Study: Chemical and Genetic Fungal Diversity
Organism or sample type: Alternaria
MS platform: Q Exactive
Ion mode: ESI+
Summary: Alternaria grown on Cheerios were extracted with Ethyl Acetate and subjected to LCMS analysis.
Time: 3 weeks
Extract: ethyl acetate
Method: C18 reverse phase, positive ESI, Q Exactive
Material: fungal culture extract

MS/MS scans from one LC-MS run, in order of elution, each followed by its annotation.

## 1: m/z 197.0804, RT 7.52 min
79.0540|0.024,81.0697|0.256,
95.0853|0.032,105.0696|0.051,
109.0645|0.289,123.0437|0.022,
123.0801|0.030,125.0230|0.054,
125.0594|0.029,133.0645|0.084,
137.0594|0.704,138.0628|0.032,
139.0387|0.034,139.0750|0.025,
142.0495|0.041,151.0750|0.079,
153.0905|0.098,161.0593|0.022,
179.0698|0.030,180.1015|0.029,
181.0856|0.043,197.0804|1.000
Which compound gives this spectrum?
Composition C10H13O4+; not identified further. Estimated probability 1.00.
Annotated peaks: 197.0804: C10H13O4+ (precursor) | 179.0698: C10H11O3+ (H2O lost) | 153.0905: C9H13O2+ (CO2 lost) | 151.0750: C9H11O2+ (CH2O2 lost) | 139.0387: C7H7O3+ (C3H6O lost) | 137.0594: C8H9O2+ (C2H4O2 lost) | 133.0645: C9H9O+ (CH2O2 + H2O lost) | 125.0594: C7H9O2+ (C3H4O2 lost) | 125.0230: C6H5O3+ (C4H8O lost) | 123.0801: C8H11O+ (C2H2O3 lost) | 109.0645: C7H9O+ (C3H4O3 lost) | 105.0696: C8H9+ (C2H4O4 lost) | 95.0853: C7H11+ | 81.0697: C6H9+

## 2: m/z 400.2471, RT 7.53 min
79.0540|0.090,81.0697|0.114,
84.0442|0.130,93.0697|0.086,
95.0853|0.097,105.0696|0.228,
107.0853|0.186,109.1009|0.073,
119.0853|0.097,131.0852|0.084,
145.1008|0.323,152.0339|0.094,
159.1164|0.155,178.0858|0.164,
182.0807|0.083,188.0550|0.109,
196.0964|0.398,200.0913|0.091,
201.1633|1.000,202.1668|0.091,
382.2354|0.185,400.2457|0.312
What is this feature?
Formula C24H33NO4, ion [M+H]+. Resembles Altersetin (CC=CC=CC1C=CC2CC(C)CCC2C1(C)C(O)=C1C(=O)C(C(C)O)N=C1O) but not peak for peak; possibly an isomer. Ambiguous: CC=CC=CC1C=CC2CC(C)CCC2C1(C)C(=O)c1c(O)[nH]c(C(C)O)c1O fits too. Belongs to Organoheterocyclic compounds / Pyrrolines.
Annotated peaks: 400.2457: C24H34NO4+ (precursor) | 382.2354: C24H32NO3+ (H2O lost) | 201.1633: C15H21+ | 196.0964: C10H14NO3+ | 182.0807: C9H12NO3+ | 178.0858: C10H12NO2+ | 159.1164: C12H15+ | 152.0339: C7H6NO3+ | 145.1008: C11H13+ | 131.0852: C10H11+ | 119.0853: C9H11+ | 109.1009: C8H13+ | 107.0853: C8H11+ | 105.0696: C8H9+ | 95.0853: C7H11+ | 93.0697: C7H9+ | 84.0442: C4H6NO+ | 81.0697: C6H9+ | 79.0540: C6H7+

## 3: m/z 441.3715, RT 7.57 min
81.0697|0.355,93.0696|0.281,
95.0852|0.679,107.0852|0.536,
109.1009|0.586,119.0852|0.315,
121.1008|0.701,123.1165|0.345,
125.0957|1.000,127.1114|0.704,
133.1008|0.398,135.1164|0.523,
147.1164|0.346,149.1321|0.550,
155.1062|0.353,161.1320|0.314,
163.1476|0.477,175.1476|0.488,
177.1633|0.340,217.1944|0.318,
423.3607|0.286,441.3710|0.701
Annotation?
Composition C30H49O2+; not identified further. Estimated probability 1.00.
Annotated peaks: 441.3710: C30H49O2+ (precursor) | 423.3607: C30H47O+ (H2O lost) | 217.1944: C16H25+ | 177.1633: C13H21+ | 175.1476: C13H19+ | 163.1476: C12H19+ | 161.1320: C12H17+ | 155.1062: C9H15O2+ | 149.1321: C11H17+ | 147.1164: C11H15+ | 135.1164: C10H15+ | 133.1008: C10H13+ | 127.1114: C8H15O+ | 125.0957: C8H13O+ | 123.1165: C9H15+ | 121.1008: C9H13+ | 119.0852: C9H11+ | 109.1009: C8H13+ | 107.0852: C8H11+ | 95.0852: C7H11+ | 93.0696: C7H9+ | 81.0697: C6H9+

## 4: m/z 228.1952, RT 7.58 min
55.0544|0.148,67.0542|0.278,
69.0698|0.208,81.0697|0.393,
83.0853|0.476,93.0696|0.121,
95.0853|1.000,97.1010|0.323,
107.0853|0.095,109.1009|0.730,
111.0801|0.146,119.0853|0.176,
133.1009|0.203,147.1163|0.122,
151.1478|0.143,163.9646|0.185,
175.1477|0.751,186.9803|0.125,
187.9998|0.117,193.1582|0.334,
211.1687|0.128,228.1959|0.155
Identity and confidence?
Composition C13H26NO2+; not identified further. Class: Fatty Acyls. Estimated probability 1.00.
Annotated peaks: 228.1959: C13H26NO2+ (precursor) | 211.1687: C13H23O2+ (NH3 lost) | 193.1582: C13H21O+ (H2O + NH3 lost) | 175.1477: C13H19+ (2 H2O + NH3 lost) | 151.1478: C11H19+ (C2H7NO2 lost) | 147.1163: C11H15+ (C2H11NO2 lost) | 133.1009: C10H13+ (C3H13NO2 lost) | 119.0853: C9H11+ | 111.0801: C7H11O+ | 109.1009: C8H13+ | 107.0853: C8H11+ | 97.1010: C7H13+ | 95.0853: C7H11+ | 93.0696: C7H9+ | 83.0853: C6H11+ | 81.0697: C6H9+ | 69.0698: C5H9+ | 67.0542: C5H7+ | 55.0544: C4H7+

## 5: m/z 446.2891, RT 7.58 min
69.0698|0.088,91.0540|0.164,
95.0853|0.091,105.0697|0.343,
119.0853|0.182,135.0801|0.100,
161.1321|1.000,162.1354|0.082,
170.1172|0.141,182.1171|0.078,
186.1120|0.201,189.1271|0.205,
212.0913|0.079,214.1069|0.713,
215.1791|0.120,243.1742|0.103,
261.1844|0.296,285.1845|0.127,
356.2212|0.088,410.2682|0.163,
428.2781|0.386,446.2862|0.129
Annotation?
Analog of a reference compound (CCC(C)c1c(O)c(C(=O)C2C3C(C)CC(C)CC3C=CC2C2(C)OC2C)c(O)n1C); mass difference +15.9949, +O. Likely C26H39NO5, observed as [M+H]+. The link is tentative.
Annotated peaks: 446.2862: C26H40NO5+ (precursor) | 428.2781: C26H38NO4+ (H2O lost) | 410.2682: C26H36NO3+ (2 H2O lost) | 356.2212: C22H30NO3+ (C4H10O2 lost) | 285.1845: C19H25O2+ | 261.1844: C17H25O2+ | 243.1742: C17H23O+ | 215.1791: C16H23+ | 214.1069: C10H16NO4+ | 212.0913: C10H14NO4+ | 189.1271: C13H17O+ | 186.1120: C9H16NO3+ | 182.1171: C10H16NO2+ | 170.1172: C9H16NO2+ | 161.1321: C12H17+ | 135.0801: C9H11O+ | 119.0853: C9H11+ | 105.0697: C8H9+ | 95.0853: C7H11+ | 91.0540: C7H7+ | 69.0698: C5H9+

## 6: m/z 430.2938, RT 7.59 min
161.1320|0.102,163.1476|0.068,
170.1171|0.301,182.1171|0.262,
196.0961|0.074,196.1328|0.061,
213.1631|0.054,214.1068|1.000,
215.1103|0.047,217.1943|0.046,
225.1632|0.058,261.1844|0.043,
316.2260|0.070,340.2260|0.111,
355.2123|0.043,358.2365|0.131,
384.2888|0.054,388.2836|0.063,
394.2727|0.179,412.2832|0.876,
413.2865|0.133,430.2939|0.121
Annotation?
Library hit: CCC(C)c1c(O)c(C(=O)C2C3C(C)CC(C)CC3C=CC2C2(C)OC2C)c(O)n1C; C26H39NO4; [M+H]+.
Annotated peaks: 430.2939: C26H40NO4+ (precursor) | 412.2832: C26H38NO3+ (H2O lost) | 394.2727: C26H36NO2+ (2 H2O lost) | 388.2836: C24H38NO3+ (C2H2O lost) | 384.2888: C25H38NO2+ (CH2O2 lost) | 358.2365: C22H32NO3+ (C4H8O lost) | 340.2260: C22H30NO2+ (C4H10O2 lost) | 316.2260: C20H30NO2+ | 261.1844: C17H25O2+ | 225.1632: C17H21+ | 217.1943: C16H25+ | 214.1068: C10H16NO4+ | 213.1631: C16H21+ | 196.1328: C11H18NO2+ | 196.0961: C10H14NO3+ | 182.1171: C10H16NO2+ | 170.1171: C9H16NO2+ | 163.1476: C12H19+ | 161.1320: C12H17+

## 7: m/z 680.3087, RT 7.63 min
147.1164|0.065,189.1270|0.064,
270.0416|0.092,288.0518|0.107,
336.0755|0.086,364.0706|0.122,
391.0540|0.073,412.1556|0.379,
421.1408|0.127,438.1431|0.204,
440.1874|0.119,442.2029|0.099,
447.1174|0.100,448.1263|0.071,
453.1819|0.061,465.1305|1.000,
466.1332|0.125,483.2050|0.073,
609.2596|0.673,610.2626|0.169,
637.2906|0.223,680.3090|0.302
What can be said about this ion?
No annotation.

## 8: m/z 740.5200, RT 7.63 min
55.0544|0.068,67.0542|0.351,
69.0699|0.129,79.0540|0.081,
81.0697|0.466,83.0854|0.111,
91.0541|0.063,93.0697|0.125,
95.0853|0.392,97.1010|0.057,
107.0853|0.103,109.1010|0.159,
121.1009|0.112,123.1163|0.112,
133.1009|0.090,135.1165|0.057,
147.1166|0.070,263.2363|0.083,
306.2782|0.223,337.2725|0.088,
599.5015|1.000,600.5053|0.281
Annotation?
Level 3: PE 36:4 | C41H74NO8P | [M+H]+.
Annotated peaks: 599.5015: C39H67O4+ | 337.2725: C21H37O3+ | 306.2782: C20H36NO+ | 263.2363: C18H31O+ | 147.1166: C11H15+ | 135.1165: C10H15+ | 133.1009: C10H13+ | 123.1163: C9H15+ | 121.1009: C9H13+ | 109.1010: C8H13+ | 107.0853: C8H11+ | 97.1010: C7H13+ | 95.0853: C7H11+ | 93.0697: C7H9+ | 91.0541: C7H7+ | 83.0854: C6H11+ | 81.0697: C6H9+ | 79.0540: C6H7+ | 69.0699: C5H9+ | 67.0542: C5H7+ | 55.0544: C4H7+

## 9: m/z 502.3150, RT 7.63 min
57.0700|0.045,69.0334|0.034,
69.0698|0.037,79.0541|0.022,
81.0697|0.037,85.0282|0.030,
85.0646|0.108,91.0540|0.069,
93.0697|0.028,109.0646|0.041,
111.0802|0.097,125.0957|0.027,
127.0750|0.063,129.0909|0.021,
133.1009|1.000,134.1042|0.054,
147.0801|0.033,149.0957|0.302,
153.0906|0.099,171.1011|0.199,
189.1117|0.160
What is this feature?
C29H40O6, [M+NH4]+: CCCc1ccc(C2OC(C(O)CO)C3OC(c4ccc(CCC)cc4)OC(CCC)C3O2)cc1 or an isomer (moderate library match). Belongs to Benzene and substituted derivatives.
Annotated peaks: 189.1117: C9H17O4+ | 171.1011: C9H15O3+ | 153.0906: C9H13O2+ | 149.0957: C10H13O+ | 147.0801: C10H11O+ | 133.1009: C10H13+ | 109.0646: C7H9O+ | 91.0540: C7H7+ | 85.0646: C5H9O+ | 79.0541: C6H7+

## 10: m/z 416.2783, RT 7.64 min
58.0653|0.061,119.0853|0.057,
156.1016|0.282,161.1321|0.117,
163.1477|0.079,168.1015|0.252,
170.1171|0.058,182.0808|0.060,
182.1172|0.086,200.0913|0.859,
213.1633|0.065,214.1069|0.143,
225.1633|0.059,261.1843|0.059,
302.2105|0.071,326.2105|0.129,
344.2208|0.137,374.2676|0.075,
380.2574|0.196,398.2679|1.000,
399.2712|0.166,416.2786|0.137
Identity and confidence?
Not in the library, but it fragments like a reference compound (CCC(C)c1c(O)c(C(=O)C2C3C(C)CC(C)CC3C=CC2C2(C)OC2C)c(O)n1C) offset by -14.0157 = -CH2. That gives C25H37NO4 ([M+H]+). Most simply one CH2 fewer (demethylated form or lower homolog), position undetermined. The scaffold is a hypothesis.
Annotated peaks: 416.2786: C25H38NO4+ (precursor) | 398.2679: C25H36NO3+ (H2O lost) | 380.2574: C25H34NO2+ (2 H2O lost) | 374.2676: C23H36NO3+ (C2H2O lost) | 344.2208: C21H30NO3+ (C4H8O lost) | 326.2105: C21H28NO2+ (C4H10O2 lost) | 302.2105: C19H28NO2+ | 261.1843: C17H25O2+ | 225.1633: C17H21+ | 214.1069: C10H16NO4+ | 213.1633: C16H21+ | 200.0913: C9H14NO4+ | 182.1172: C10H16NO2+ | 182.0808: C9H12NO3+ | 170.1171: C9H16NO2+ | 168.1015: C9H14NO2+ | 163.1477: C12H19+ | 161.1321: C12H17+ | 156.1016: C8H14NO2+ | 119.0853: C9H11+

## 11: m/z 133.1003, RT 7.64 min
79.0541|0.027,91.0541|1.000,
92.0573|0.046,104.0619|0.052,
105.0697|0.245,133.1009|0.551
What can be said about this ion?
Composition C10H13+; not identified further. May be an in-source fragment. Estimated probability 0.92.
Annotated peaks: 133.1009: C10H13+ (precursor) | 105.0697: C8H9+ (C2H4 lost) | 91.0541: C7H7+ (C3H6 lost)

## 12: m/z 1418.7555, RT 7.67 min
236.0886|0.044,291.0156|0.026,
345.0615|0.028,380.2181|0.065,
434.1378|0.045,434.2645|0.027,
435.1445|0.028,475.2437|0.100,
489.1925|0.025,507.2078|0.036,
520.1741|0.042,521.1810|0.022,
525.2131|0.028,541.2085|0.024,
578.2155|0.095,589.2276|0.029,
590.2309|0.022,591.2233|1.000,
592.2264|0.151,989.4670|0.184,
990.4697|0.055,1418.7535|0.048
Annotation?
Not annotated.
